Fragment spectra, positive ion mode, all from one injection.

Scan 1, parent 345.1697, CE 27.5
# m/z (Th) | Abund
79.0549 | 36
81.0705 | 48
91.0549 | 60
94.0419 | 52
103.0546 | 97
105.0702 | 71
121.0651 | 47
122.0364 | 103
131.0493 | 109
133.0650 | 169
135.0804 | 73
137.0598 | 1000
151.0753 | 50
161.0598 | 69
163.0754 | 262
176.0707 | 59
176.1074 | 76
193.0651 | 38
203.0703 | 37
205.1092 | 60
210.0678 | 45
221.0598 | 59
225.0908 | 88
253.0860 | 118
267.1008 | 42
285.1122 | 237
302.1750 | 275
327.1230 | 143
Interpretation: The ion is C20H25O5+. Confidence 1.00.
Peak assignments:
- 285.1122 C17H17O4+
- 225.0908 C15H13O2+
- 163.0754 C10H11O2+
- 161.0598 C10H9O2+
- 151.0753 C9H11O2+
- 137.0598 C8H9O2+
- 135.0804 C9H11O+
- 133.0650 C9H9O+
- 131.0493 C9H7O+
- 122.0364 C7H6O2+•
- 121.0651 C8H9O+
- 105.0702 C8H9+
- 103.0546 C8H7+
- 91.0549 C7H7+
- 81.0705 C6H9+

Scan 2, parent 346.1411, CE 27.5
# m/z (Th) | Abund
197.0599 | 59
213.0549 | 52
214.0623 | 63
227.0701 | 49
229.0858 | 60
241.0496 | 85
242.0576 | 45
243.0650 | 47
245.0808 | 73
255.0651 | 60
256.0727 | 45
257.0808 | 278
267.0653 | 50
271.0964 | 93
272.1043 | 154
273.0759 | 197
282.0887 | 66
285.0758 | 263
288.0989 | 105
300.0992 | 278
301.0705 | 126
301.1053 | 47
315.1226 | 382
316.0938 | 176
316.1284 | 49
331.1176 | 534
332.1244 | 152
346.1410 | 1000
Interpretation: No annotation.

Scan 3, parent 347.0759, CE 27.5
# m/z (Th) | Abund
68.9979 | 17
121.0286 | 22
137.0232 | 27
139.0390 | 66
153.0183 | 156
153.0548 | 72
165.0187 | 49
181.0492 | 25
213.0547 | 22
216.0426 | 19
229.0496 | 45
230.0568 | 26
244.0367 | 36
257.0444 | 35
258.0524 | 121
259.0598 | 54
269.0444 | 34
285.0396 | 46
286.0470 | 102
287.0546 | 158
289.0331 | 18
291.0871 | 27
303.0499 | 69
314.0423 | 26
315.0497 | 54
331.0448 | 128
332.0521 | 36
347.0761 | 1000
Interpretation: [M+H]+, C17H14O8, COc1cc(-c2oc3cc(O)cc(O)c3c(=O)c2O)cc(OC)c1O, Syringetin [level 2]. Belongs to Phenylpropanoids and polyketides > Flavonoids.
Peak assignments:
- 347.0761 precursor
- 331.0448 C16H11O8+
- 315.0497 C16H11O7+
- 314.0423 C16H10O7+•
- 303.0499 C15H11O7+
- 291.0871 C15H15O6+
- 287.0546 C15H11O6+
- 286.0470 C15H10O6+•
- 285.0396 C15H9O6+
- 269.0444 C15H9O5+
- 259.0598 C14H11O5+
- 258.0524 C14H10O5+•
- 257.0444 C14H9O5+
- 244.0367 C13H8O5+•
- 230.0568 C13H10O4+•
- 229.0496 C13H9O4+
- 216.0426 C12H8O4+•
- 213.0547 C13H9O3+
- 181.0492 C9H9O4+
- 165.0187 C8H5O4+
- 153.0548 C8H9O3+ (piece *c1cc(OC)c(O)c(OC)c1)
- 153.0183 C7H5O4+
- 139.0390 C7H7O3+
- 137.0232 C7H5O3+
- 121.0286 C7H5O2+
- 68.9979 C3HO2+

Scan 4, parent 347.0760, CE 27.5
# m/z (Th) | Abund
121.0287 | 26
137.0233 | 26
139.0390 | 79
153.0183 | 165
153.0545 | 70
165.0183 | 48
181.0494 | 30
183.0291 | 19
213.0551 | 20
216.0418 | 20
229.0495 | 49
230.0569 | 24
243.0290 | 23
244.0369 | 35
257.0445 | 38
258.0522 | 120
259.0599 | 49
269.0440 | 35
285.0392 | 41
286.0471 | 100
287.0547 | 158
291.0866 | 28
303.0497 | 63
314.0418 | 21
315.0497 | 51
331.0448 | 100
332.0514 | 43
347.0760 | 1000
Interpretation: Neutral formula C17H14O8 ([M+H]+); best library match Syringetin, SMILES c1(-c2cc(OC)c(O)c(OC)c2)oc2cc(O)cc(O)c2c(=O)c1O.
Peak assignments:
- 347.0760 precursor
- 331.0448 C16H11O8+
- 315.0497 C16H11O7+
- 314.0418 C16H10O7+•
- 303.0497 C15H11O7+
- 291.0866 C15H15O6+
- 287.0547 C15H11O6+
- 286.0471 C15H10O6+•
- 285.0392 C15H9O6+
- 269.0440 C15H9O5+
- 259.0599 C14H11O5+
- 258.0522 C14H10O5+•
- 257.0445 C14H9O5+
- 244.0369 C13H8O5+•
- 243.0290 C13H7O5+
- 230.0569 C13H10O4+•
- 229.0495 C13H9O4+
- 216.0418 C12H8O4+•
- 213.0551 C13H9O3+
- 183.0291 C8H7O5+
- 181.0494 C9H9O4+
- 165.0183 C8H5O4+
- 153.0545 C8H9O3+ (piece *c1cc(OC)c(O)c(OC)c1)
- 153.0183 C7H5O4+
- 139.0390 C7H7O3+
- 137.0233 C7H5O3+
- 121.0287 C7H5O2+

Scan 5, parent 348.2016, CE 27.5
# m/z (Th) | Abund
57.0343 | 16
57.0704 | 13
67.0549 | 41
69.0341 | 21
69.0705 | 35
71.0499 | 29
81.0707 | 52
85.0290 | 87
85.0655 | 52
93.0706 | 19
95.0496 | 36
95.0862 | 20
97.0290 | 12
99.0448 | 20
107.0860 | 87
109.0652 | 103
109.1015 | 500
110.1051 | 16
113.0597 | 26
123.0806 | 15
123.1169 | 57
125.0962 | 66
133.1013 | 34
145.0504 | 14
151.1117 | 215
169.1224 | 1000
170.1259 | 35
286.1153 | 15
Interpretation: Likely formula C16H26O7 ([M+NH4]+, ion C16H30NO7+). Confidence 0.97.
Peak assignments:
- 169.1224 C10H17O2+
- 151.1117 C10H15O+
- 125.0962 C8H13O+
- 123.1169 C9H15+
- 109.1015 C8H13+
- 109.0652 C7H9O+
- 107.0860 C8H11+
- 85.0655 C5H9O+
- 85.0290 C4H5O2+
- 81.0707 C6H9+
- 67.0549 C5H7+

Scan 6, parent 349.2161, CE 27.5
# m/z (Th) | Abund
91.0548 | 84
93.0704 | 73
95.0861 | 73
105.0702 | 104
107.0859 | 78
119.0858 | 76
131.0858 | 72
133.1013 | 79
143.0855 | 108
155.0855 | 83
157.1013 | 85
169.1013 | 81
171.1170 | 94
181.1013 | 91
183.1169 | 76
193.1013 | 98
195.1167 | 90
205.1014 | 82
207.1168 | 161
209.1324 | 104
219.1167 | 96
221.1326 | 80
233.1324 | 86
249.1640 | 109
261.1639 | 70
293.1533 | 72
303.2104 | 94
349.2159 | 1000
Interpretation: The ion is C24H29O2+. Confidence 0.92.
Peak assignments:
- 349.2159 precursor
- 303.2104 C23H27+
- 293.1533 C20H21O2+
- 261.1639 C20H21+
- 249.1640 C19H21+
- 233.1324 C18H17+
- 221.1326 C17H17+
- 219.1167 C17H15+
- 209.1324 C16H17+
- 207.1168 C16H15+
- 205.1014 C16H13+
- 195.1167 C15H15+
- 193.1013 C15H13+
- 183.1169 C14H15+
- 181.1013 C14H13+
- 171.1170 C13H15+
- 169.1013 C13H13+
- 157.1013 C12H13+
- 155.0855 C12H11+
- 143.0855 C11H11+
- 133.1013 C10H13+
- 131.0858 C10H11+
- 119.0858 C9H11+
- 107.0859 C8H11+
- 105.0702 C8H9+
- 95.0861 C7H11+
- 93.0704 C7H9+
- 91.0548 C7H7+

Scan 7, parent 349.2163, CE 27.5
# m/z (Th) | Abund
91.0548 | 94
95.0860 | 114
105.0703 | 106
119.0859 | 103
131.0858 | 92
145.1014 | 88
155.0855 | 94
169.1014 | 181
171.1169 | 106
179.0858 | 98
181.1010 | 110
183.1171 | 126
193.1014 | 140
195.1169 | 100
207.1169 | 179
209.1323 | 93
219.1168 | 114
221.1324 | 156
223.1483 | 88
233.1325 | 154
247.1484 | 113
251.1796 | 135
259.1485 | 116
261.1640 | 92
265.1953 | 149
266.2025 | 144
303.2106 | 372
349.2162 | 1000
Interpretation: Ion formula probably C24H29O2+. Confidence 0.79.
Peak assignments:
- 349.2162 precursor
- 303.2106 C23H27+
- 266.2025 C20H26+•
- 265.1953 C20H25+
- 261.1640 C20H21+
- 259.1485 C20H19+
- 251.1796 C19H23+
- 247.1484 C19H19+
- 233.1325 C18H17+
- 223.1483 C17H19+
- 221.1324 C17H17+
- 219.1168 C17H15+
- 209.1323 C16H17+
- 207.1169 C16H15+
- 195.1169 C15H15+
- 193.1014 C15H13+
- 183.1171 C14H15+
- 181.1010 C14H13+
- 179.0858 C14H11+
- 171.1169 C13H15+
- 169.1014 C13H13+
- 155.0855 C12H11+
- 145.1014 C11H13+
- 131.0858 C10H11+
- 119.0859 C9H11+
- 105.0703 C8H9+
- 95.0860 C7H11+
- 91.0548 C7H7+

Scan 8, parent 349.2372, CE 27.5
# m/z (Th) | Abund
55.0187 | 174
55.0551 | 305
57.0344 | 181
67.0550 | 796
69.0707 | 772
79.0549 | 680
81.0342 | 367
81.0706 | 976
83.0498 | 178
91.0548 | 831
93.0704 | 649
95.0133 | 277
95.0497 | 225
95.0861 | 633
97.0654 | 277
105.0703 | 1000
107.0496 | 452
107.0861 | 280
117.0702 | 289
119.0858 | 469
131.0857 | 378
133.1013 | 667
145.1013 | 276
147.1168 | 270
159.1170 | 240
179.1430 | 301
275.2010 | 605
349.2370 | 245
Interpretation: The ion is C21H33O4+. Confidence 1.00.
Peak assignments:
- 349.2370 precursor
- 275.2010 C18H27O2+
- 179.1430 C12H19O+
- 159.1170 C12H15+
- 147.1168 C11H15+
- 145.1013 C11H13+
- 133.1013 C10H13+
- 131.0857 C10H11+
- 119.0858 C9H11+
- 117.0702 C9H9+
- 107.0861 C8H11+
- 107.0496 C7H7O+
- 105.0703 C8H9+
- 97.0654 C6H9O+
- 95.0861 C7H11+
- 95.0497 C6H7O+
- 95.0133 C5H3O2+
- 93.0704 C7H9+
- 91.0548 C7H7+
- 83.0498 C5H7O+
- 81.0706 C6H9+
- 81.0342 C5H5O+
- 79.0549 C6H7+
- 69.0707 C5H9+
- 67.0550 C5H7+
- 57.0344 C3H5O+
- 55.0551 C4H7+
- 55.0187 C3H3O+
Chance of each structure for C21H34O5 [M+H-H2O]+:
- CCC=CCC1C(=O)C=CC1CCCCCCCC(=O)OCC(O)CO (0.38)
- not listed (0.62)

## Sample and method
Study organism: Schisandra chinensis
Instrument: Q Exactive
Title: Reference metabolome of Schisandra chinensis, several tissues, redundant spectra removed
